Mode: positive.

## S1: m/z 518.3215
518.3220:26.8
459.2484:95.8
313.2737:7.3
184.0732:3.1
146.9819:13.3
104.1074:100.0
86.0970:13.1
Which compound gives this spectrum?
Lipid LPC 16:0 (C24H50NO7P, [M+Na]+), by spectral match. The spectrum gives chain length, not branching or attachment site. Compound class: lysophosphatidylcholine. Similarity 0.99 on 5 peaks. Retention time: 7.2 min.
Assigned peaks: 518.3220 precursor | 459.2484 C21H41NaO7P+ | 313.2737 C19H37O3+ | 146.9819 C2H5NaO4P+ | 104.1074 C5H14NO+ | 86.0970 C5H12N+

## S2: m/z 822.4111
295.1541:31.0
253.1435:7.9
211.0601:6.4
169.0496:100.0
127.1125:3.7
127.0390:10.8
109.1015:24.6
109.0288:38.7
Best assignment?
Likely formula C38H60O18 ([M+NH4]+, ion C38H64NO18+). Retention time: 7.2 min.
Assigned peaks: 295.1541 C16H23O5+ | 253.1435 C14H21O4+ | 211.0601 C10H11O5+ | 169.0496 C8H9O4+ | 127.0390 C6H7O3+ | 109.1015 C8H13+ | 109.0288 C6H5O2+

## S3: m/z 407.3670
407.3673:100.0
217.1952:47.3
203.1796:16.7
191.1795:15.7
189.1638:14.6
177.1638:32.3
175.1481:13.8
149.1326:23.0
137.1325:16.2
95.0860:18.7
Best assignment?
Ion formula C30H47+; adduct and structure open. Retention time: 7.2 min.
Assigned peaks: 407.3673 precursor | 217.1952 C16H25+ | 203.1796 C15H23+ | 191.1795 C14H23+ | 189.1638 C14H21+ | 177.1638 C13H21+ | 175.1481 C13H19+ | 149.1326 C11H17+ | 137.1325 C10H17+ | 95.0860 C7H11+
Structure candidates for C30H50O2 [M+H-2H2O]+, most likely first: Betulin, C=C(C)C1CCC2(CO)CCC3(C)C(CCC4C5(C)CCC(O)C(C)(C)C5CCC43C)C12 (0.13) | not listed (0.87)

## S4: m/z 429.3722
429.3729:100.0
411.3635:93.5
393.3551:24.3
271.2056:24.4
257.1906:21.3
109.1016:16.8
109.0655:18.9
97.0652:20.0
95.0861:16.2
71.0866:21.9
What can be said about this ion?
Ion formula C29H49O2+; adduct and structure open. Retention time: 7.2 min.
Assigned peaks: 429.3729 precursor | 411.3635 C29H47O+ | 271.2056 C19H27O+ | 257.1906 C18H25O+ | 109.1016 C8H13+ | 109.0655 C7H9O+ | 97.0652 C6H9O+ | 95.0861 C7H11+ | 71.0866 C5H11+

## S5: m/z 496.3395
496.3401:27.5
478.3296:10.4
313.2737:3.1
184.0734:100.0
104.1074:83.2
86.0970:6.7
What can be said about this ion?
LPC 16:0, C24H50NO7P, [M+H]+; lysophosphatidylcholine by its class-specific fragments. Retention time: 7.2 min.
Assigned peaks: 496.3401 precursor | 478.3296 C24H49NO6P+ | 184.0734 C5H15NO4P+ | 104.1074 C5H14NO+ | 86.0970 C5H12N+

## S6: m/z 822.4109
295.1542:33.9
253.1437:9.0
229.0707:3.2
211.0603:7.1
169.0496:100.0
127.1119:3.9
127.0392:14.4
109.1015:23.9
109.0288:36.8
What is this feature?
Likely formula C38H60O18 ([M+NH4]+, ion C38H64NO18+). Retention time: 7.2 min.
Assigned peaks: 295.1542 C16H23O5+ | 253.1437 C14H21O4+ | 211.0603 C10H11O5+ | 169.0496 C8H9O4+ | 127.0392 C6H7O3+ | 109.1015 C8H13+ | 109.0288 C6H5O2+

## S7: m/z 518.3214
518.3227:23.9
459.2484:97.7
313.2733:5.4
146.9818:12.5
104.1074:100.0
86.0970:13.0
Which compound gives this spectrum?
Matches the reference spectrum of LPC 16:0: C24H50NO7P, ion [M+Na]+. The spectrum gives chain length, not branching or attachment site. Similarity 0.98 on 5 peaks. Retention time: 7.2 min.
Assigned peaks: 518.3227 precursor | 459.2484 C21H41NaO7P+ | 313.2733 C19H37O3+ | 146.9818 C2H5NaO4P+ | 104.1074 C5H14NO+ | 86.0970 C5H12N+

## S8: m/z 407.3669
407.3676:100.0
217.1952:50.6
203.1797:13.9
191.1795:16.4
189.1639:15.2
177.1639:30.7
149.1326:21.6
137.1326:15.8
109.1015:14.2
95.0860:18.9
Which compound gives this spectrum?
Ion formula C30H47+; adduct and structure open. Retention time: 7.2 min.
Assigned peaks: 407.3676 precursor | 217.1952 C16H25+ | 203.1797 C15H23+ | 191.1795 C14H23+ | 189.1639 C14H21+ | 177.1639 C13H21+ | 149.1326 C11H17+ | 137.1326 C10H17+ | 109.1015 C8H13+ | 95.0860 C7H11+
Structure candidates for C30H50O2 [M+H-2H2O]+, most likely first: Betulin, C=C(C)C1CCC2(CO)CCC3(C)C(CCC4C5(C)CCC(O)C(C)(C)C5CCC43C)C12 (0.13) | not listed (0.87)

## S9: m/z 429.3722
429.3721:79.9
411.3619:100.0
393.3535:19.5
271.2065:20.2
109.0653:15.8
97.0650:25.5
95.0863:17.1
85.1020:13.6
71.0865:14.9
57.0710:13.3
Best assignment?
Likely formula C29H48O2 ([M+H]+, ion C29H49O2+). Retention time: 7.2 min.
Assigned peaks: 429.3721 precursor | 411.3619 C29H47O+ | 393.3535 C29H45+ | 271.2065 C19H27O+ | 109.0653 C7H9O+ | 97.0650 C6H9O+ | 95.0863 C7H11+ | 85.1020 C6H13+ | 71.0865 C5H11+
Structure candidates for C29H48O2 [M+H]+, most likely first: 6alpha-hydroxystigmast-4-en-3-one, CCC(CCC(C)C1CCC2C3CC(O)C4=CC(=O)CCC4(C)C3CCC12C)C(C)C (0.18) | CC(C)C(C)CCCC(C)C1C(O)CC2C3CC=C4CC(=O)CCC4(C)C3CCC21C (0.05) | not listed (0.77)

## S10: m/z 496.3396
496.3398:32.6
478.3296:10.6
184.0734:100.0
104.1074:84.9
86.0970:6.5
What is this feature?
LPC 16:0, C24H50NO7P, [M+H]+; lysophosphatidylcholine by its class-specific fragments. The spectrum gives chain length, not branching or attachment site. Retention time: 7.3 min.
Assigned peaks: 496.3398 precursor | 478.3296 C24H49NO6P+ | 184.0734 C5H15NO4P+ | 104.1074 C5H14NO+ | 86.0970 C5H12N+

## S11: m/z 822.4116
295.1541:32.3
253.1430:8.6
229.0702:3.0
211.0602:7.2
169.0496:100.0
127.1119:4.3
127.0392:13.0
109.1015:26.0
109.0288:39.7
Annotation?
Likely formula C38H60O18 ([M+NH4]+, ion C38H64NO18+). Retention time: 7.3 min.
Assigned peaks: 295.1541 C16H23O5+ | 253.1430 C14H21O4+ | 211.0602 C10H11O5+ | 169.0496 C8H9O4+ | 127.1119 C8H15O+ | 127.0392 C6H7O3+ | 109.1015 C8H13+ | 109.0288 C6H5O2+

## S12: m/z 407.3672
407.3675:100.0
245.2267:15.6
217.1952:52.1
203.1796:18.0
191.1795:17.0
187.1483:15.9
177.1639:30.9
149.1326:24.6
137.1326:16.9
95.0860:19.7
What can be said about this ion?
Ion formula C30H47+; adduct and structure open. Retention time: 7.3 min.
Assigned peaks: 407.3675 precursor | 245.2267 C18H29+ | 217.1952 C16H25+ | 203.1796 C15H23+ | 191.1795 C14H23+ | 187.1483 C14H19+ | 177.1639 C13H21+ | 149.1326 C11H17+ | 137.1326 C10H17+ | 95.0860 C7H11+
Structure candidates for C30H50O2 [M+H-2H2O]+, most likely first: Betulin, C=C(C)C1CCC2(CO)CCC3(C)C(CCC4C5(C)CCC(O)C(C)(C)C5CCC43C)C12 (0.13) | not listed (0.87)

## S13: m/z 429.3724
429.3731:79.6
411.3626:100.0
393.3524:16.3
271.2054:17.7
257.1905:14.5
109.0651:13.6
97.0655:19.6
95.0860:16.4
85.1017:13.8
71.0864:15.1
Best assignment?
Likely formula C29H48O2 ([M+H]+, ion C29H49O2+). Class: Steroids and steroid derivatives. Retention time: 7.3 min.
Assigned peaks: 429.3731 precursor | 411.3626 C29H47O+ | 393.3524 C29H45+ | 271.2054 C19H27O+ | 257.1905 C18H25O+ | 109.0651 C7H9O+ | 97.0655 C6H9O+ | 95.0860 C7H11+ | 85.1017 C6H13+ | 71.0864 C5H11+
Structure candidates for C29H48O2 [M+H]+, most likely first: 6alpha-hydroxystigmast-4-en-3-one, CCC(CCC(C)C1CCC2C3CC(O)C4=CC(=O)CCC4(C)C3CCC12C)C(C)C (0.30) | CCC(CCC(C)C1CCC2C3C(O)C=C4CC(=O)CCC4(C)C3CCC12C)C(C)C (in silico) (0.03) | not listed (0.67)

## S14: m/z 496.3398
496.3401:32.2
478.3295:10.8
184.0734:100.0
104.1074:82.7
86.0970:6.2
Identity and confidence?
LPC 16:0, C24H50NO7P, [M+H]+; lysophosphatidylcholine by its class-specific fragments. Branching and the place of the chain on the backbone are not determined. Retention time: 7.3 min.
Assigned peaks: 496.3401 precursor | 478.3295 C24H49NO6P+ | 184.0734 C5H15NO4P+ | 104.1074 C5H14NO+ | 86.0970 C5H12N+

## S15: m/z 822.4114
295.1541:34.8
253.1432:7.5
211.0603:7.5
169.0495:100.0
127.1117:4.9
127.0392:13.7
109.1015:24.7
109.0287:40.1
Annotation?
Likely formula C38H60O18 ([M+NH4]+, ion C38H64NO18+). Retention time: 7.3 min.
Assigned peaks: 295.1541 C16H23O5+ | 253.1432 C14H21O4+ | 211.0603 C10H11O5+ | 169.0495 C8H9O4+ | 127.1117 C8H15O+ | 127.0392 C6H7O3+ | 109.1015 C8H13+ | 109.0287 C6H5O2+

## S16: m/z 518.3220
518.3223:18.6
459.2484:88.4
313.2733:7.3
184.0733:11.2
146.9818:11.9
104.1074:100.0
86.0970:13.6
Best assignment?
Lipid LPC 16:0 (C24H50NO7P, [M+Na]+), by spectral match. The spectrum gives chain length, not branching or attachment site. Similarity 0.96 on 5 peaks. Retention time: 7.3 min.
Assigned peaks: 518.3223 precursor | 459.2484 C21H41NaO7P+ | 313.2733 C19H37O3+ | 146.9818 C2H5NaO4P+ | 104.1074 C5H14NO+ | 86.0970 C5H12N+

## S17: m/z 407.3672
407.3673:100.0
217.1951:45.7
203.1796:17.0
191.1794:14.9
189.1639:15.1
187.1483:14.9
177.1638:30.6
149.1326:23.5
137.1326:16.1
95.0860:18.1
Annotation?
Ion formula C30H47+; adduct and structure open. Retention time: 7.3 min.
Assigned peaks: 407.3673 precursor | 217.1951 C16H25+ | 203.1796 C15H23+ | 191.1794 C14H23+ | 189.1639 C14H21+ | 187.1483 C14H19+ | 177.1638 C13H21+ | 149.1326 C11H17+ | 137.1326 C10H17+ | 95.0860 C7H11+
Structure candidates for C30H50O2 [M+H-2H2O]+, most likely first: Betulin, C=C(C)C1CCC2(CO)CCC3(C)C(CCC4C5(C)CCC(O)C(C)(C)C5CCC43C)C12 (0.13) | not listed (0.87)

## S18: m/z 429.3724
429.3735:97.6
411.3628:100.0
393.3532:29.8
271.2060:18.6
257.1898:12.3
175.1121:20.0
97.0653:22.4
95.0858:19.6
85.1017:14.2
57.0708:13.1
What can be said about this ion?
Likely formula C29H48O2 ([M+H]+, ion C29H49O2+). Retention time: 7.3 min.
Assigned peaks: 429.3735 precursor | 411.3628 C29H47O+ | 393.3532 C29H45+ | 271.2060 C19H27O+ | 257.1898 C18H25O+ | 175.1121 C12H15O+ | 97.0653 C6H9O+ | 95.0858 C7H11+ | 85.1017 C6H13+ | 57.0708 C4H9+
Structure candidates for C29H48O2 [M+H]+, most likely first: 6alpha-hydroxystigmast-4-en-3-one, CCC(CCC(C)C1CCC2C3CC(O)C4=CC(=O)CCC4(C)C3CCC12C)C(C)C (0.48) | 1alpha-Hydroxyvitamin D5, C=C1C(=CC=C2CCCC3(C)C2CCC3C(C)CCC(CC)C(C)C)CC(O)CC1O (0.07) | CCC(CCC(C)C1CCC2C3CC(=O)C4(O)CC=CCC4(C)C3CCC12C)C(C)C (0.04) | CCC(CCC(C)C1CCC2C3CCC45OC4C(=O)CCC5(C)C3CCC12C)C(C)C (0.04) | not listed (0.37)

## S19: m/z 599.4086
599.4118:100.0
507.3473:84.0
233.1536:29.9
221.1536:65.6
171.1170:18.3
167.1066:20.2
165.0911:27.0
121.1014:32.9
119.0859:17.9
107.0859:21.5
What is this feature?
Ion formula C40H55O4+; adduct and structure open. Class: Prenol lipids. Retention time: 7.3 min.
Assigned peaks: 599.4118 precursor | 507.3473 C33H47O4+ | 233.1536 C15H21O2+ | 221.1536 C14H21O2+ | 171.1170 C13H15+ | 167.1066 C10H15O2+ | 165.0911 C10H13O2+ | 121.1014 C9H13+ | 119.0859 C9H11+ | 107.0859 C8H11+

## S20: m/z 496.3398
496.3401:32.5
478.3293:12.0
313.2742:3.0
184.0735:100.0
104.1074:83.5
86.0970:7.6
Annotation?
Lipid: LPC 16:0 (C24H50NO7P, [M+H]+). Retention time: 7.3 min.
Assigned peaks: 496.3401 precursor | 478.3293 C24H49NO6P+ | 184.0735 C5H15NO4P+ | 104.1074 C5H14NO+ | 86.0970 C5H12N+

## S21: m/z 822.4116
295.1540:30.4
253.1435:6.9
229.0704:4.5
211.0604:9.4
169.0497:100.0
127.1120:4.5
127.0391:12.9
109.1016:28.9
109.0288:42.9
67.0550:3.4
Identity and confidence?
Likely formula C38H60O18 ([M+NH4]+, ion C38H64NO18+). Retention time: 7.3 min.
Assigned peaks: 295.1540 C16H23O5+ | 253.1435 C14H21O4+ | 229.0704 C10H13O6+ | 211.0604 C10H11O5+ | 169.0497 C8H9O4+ | 127.1120 C8H15O+ | 127.0391 C6H7O3+ | 109.1016 C8H13+ | 109.0288 C6H5O2+

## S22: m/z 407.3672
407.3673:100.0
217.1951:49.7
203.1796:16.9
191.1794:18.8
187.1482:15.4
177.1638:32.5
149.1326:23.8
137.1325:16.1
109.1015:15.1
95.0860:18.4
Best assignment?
Ion formula C30H47+; adduct and structure open. Retention time: 7.3 min.
Assigned peaks: 407.3673 precursor | 217.1951 C16H25+ | 203.1796 C15H23+ | 191.1794 C14H23+ | 187.1482 C14H19+ | 177.1638 C13H21+ | 149.1326 C11H17+ | 137.1325 C10H17+ | 109.1015 C8H13+ | 95.0860 C7H11+
Structure candidates for C30H50O2 [M+H-2H2O]+, most likely first: Betulin, C=C(C)C1CCC2(CO)CCC3(C)C(CCC4C5(C)CCC(O)C(C)(C)C5CCC43C)C12 (0.13) | not listed (0.87)

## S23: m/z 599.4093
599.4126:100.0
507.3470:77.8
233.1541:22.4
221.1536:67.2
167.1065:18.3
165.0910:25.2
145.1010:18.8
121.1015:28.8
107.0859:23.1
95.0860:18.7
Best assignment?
Ion formula C40H55O4+; adduct and structure open. Class: Prenol lipids. Retention time: 7.3 min.
Assigned peaks: 599.4126 precursor | 507.3470 C33H47O4+ | 233.1541 C15H21O2+ | 221.1536 C14H21O2+ | 167.1065 C10H15O2+ | 165.0910 C10H13O2+ | 145.1010 C11H13+ | 121.1015 C9H13+ | 107.0859 C8H11+ | 95.0860 C7H11+

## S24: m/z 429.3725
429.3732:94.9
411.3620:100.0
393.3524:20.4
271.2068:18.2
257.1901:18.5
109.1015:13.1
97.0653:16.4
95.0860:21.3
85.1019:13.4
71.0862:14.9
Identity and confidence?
Ion formula C29H49O2+; adduct and structure open. Class: Steroids and steroid derivatives. Retention time: 7.3 min.
Assigned peaks: 429.3732 precursor | 411.3620 C29H47O+ | 393.3524 C29H45+ | 271.2068 C19H27O+ | 257.1901 C18H25O+ | 109.1015 C8H13+ | 97.0653 C6H9O+ | 95.0860 C7H11+ | 85.1019 C6H13+ | 71.0862 C5H11+
Structure candidates for C29H48O2 [M+H]+, most likely first: 6alpha-hydroxystigmast-4-en-3-one, CCC(CCC(C)C1CCC2C3CC(O)C4=CC(=O)CCC4(C)C3CCC12C)C(C)C (0.07) | CCC(CCC(C)C1CCC2C3C(=O)C=C4CC(O)CCC4(C)C3CCC12C)C(C)C (0.07) | not listed (0.86)

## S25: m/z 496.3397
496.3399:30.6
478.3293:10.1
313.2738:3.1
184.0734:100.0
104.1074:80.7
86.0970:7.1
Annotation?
[M+H]+ of LPC 16:0, C24H50NO7P (rule-based lipid annotation). Retention time: 7.3 min.
Assigned peaks: 496.3399 precursor | 478.3293 C24H49NO6P+ | 184.0734 C5H15NO4P+ | 104.1074 C5H14NO+ | 86.0970 C5H12N+

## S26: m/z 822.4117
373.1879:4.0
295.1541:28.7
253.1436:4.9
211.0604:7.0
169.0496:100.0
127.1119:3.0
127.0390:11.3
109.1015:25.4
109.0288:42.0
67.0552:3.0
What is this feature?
Likely formula C38H60O18 ([M+NH4]+, ion C38H64NO18+). Retention time: 7.3 min.
Assigned peaks: 295.1541 C16H23O5+ | 253.1436 C14H21O4+ | 211.0604 C10H11O5+ | 169.0496 C8H9O4+ | 127.0390 C6H7O3+ | 109.1015 C8H13+ | 109.0288 C6H5O2+

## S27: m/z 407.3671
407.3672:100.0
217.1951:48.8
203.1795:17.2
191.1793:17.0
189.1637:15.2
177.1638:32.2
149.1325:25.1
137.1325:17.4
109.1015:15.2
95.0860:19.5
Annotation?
Ion formula C30H47+; adduct and structure open. Retention time: 7.3 min.
Assigned peaks: 407.3672 precursor | 217.1951 C16H25+ | 203.1795 C15H23+ | 191.1793 C14H23+ | 189.1637 C14H21+ | 177.1638 C13H21+ | 149.1325 C11H17+ | 137.1325 C10H17+ | 109.1015 C8H13+ | 95.0860 C7H11+
Structure candidates for C30H50O2 [M+H-2H2O]+, most likely first: Betulin, C=C(C)C1CCC2(CO)CCC3(C)C(CCC4C5(C)CCC(O)C(C)(C)C5CCC43C)C12 (0.13) | not listed (0.87)

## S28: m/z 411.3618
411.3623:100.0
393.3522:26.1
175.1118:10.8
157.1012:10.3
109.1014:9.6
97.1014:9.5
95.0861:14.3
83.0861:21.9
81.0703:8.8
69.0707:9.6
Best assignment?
Ion formula C29H47O+; adduct and structure open. Class: Steroids and steroid derivatives. Retention time: 7.3 min.
Assigned peaks: 411.3623 precursor | 393.3522 C29H45+ | 175.1118 C12H15O+ | 157.1012 C12H13+ | 109.1014 C8H13+ | 97.1014 C7H13+ | 95.0861 C7H11+ | 83.0861 C6H11+ | 81.0703 C6H9+ | 69.0707 C5H9+

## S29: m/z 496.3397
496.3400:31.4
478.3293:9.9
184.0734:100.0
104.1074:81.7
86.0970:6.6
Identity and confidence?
lysophosphatidylcholine; LPC 16:0; C24H50NO7P; [M+H]+. Retention time: 7.3 min.
Assigned peaks: 496.3400 precursor | 478.3293 C24H49NO6P+ | 184.0734 C5H15NO4P+ | 104.1074 C5H14NO+ | 86.0970 C5H12N+

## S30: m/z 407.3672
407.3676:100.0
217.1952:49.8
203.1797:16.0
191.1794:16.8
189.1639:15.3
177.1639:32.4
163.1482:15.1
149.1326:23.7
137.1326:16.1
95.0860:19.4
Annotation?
Ion formula C30H47+; adduct and structure open. Retention time: 7.3 min.
Assigned peaks: 407.3676 precursor | 217.1952 C16H25+ | 203.1797 C15H23+ | 191.1794 C14H23+ | 189.1639 C14H21+ | 177.1639 C13H21+ | 163.1482 C12H19+ | 149.1326 C11H17+ | 137.1326 C10H17+ | 95.0860 C7H11+
Structure candidates for C30H50O2 [M+H-2H2O]+, most likely first: Betulin, C=C(C)C1CCC2(CO)CCC3(C)C(CCC4C5(C)CCC(O)C(C)(C)C5CCC43C)C12 (0.13) | not listed (0.87)

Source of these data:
Species named by the depositors: Viridiplantae
Mass spectrometer: Orbitrap Fusion
This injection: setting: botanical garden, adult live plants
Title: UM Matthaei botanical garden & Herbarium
